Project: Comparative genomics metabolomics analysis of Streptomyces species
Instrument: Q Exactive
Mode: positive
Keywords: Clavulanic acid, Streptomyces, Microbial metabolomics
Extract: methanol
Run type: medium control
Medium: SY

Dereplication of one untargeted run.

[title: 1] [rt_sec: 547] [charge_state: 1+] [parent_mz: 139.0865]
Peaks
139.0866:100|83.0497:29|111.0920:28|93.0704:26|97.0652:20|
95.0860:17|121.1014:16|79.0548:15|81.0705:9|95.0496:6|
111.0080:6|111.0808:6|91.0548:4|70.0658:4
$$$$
Composition C7H11N2O+; not identified further.
Peaks:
- 70.0658 = C4H8N+ (C3H3NO lost)
- 79.0548 = C6H7+ (CH4N2O lost)
- 81.0705 = C6H9+ (CH2N2O lost)
- 83.0497 = C5H7O+ (C2H4N2 lost)
- 95.0496 = C6H7O+ (CH4N2 lost)
- 97.0652 = C6H9O+ (CH2N2 lost)
- 111.0920 = C6H11N2+ (CO lost)
- 139.0866 = C7H11N2O+ precursor

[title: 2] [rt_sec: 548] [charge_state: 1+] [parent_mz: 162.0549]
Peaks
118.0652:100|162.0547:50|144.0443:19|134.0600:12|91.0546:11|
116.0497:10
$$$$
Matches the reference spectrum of Indole-3-carboxylic acid. Formula C9H7NO2, ion [M+H]+, structure O=C(O)c1c[nH]c2ccccc12.
Peaks:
- 91.0546 = C7H7+ (C2HNO2 lost)
- 116.0497 = C8H6N+ (CH2O2 lost)
- 118.0652 = C8H8N+ (CO2 lost)
- 134.0600 = C8H8NO+ (CO lost)
- 144.0443 = C9H6NO+ (H2O lost)
- 162.0547 = C9H8NO2+ precursor

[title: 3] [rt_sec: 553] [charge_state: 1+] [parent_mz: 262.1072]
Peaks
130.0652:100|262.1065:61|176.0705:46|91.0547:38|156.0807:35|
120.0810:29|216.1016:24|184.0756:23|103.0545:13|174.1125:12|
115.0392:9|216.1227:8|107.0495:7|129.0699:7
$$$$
Composition C14H16NO4+; not identified further.
Peaks:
- 91.0547 = C7H7+
- 103.0545 = C8H7+
- 107.0495 = C7H7O+
- 115.0392 = C5H7O3+
- 120.0810 = C8H10N+
- 129.0699 = C10H9+
- 130.0652 = C9H8N+
- 156.0807 = C11H10N+
- 176.0705 = C10H10NO2+ (C4H6O2 lost)
- 184.0756 = C12H10NO+ (C2H6O3 lost)
- 216.1016 = C13H14NO2+ (CH2O2 lost)
- 262.1065 = C14H16NO4+ precursor

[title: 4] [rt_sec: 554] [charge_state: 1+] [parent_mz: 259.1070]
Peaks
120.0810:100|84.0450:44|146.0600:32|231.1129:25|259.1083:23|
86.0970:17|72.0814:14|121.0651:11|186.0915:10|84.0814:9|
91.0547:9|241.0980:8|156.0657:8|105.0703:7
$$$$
Best ion formula, uncertain: C14H15N2O3+.
Peaks:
- 72.0814 = C4H10N+
- 84.0450 = C4H6NO+
- 84.0814 = C5H10N+
- 91.0547 = C7H7+
- 105.0703 = C8H9+
- 120.0810 = C8H10N+
- 121.0651 = C8H9O+
- 146.0600 = C9H8NO+
- 156.0657 = C7H10NO3+
- 186.0915 = C12H12NO+ (C2H3NO2 lost)
- 231.1129 = C13H15N2O2+ (CO lost)
- 241.0980 = C14H13N2O2+ (H2O lost)
- 259.1083 = C14H15N2O3+ precursor

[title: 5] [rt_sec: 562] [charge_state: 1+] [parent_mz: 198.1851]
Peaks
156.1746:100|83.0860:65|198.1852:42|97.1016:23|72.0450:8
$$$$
C12H24NO+; most likely C12H23NO as [M+H]+. No structure assigned.
Peaks:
- 72.0450 = C3H6NO+
- 83.0860 = C6H11+
- 97.1016 = C7H13+
- 156.1746 = C10H22N+ (C2H2O lost)
- 198.1852 = C12H24NO+ precursor
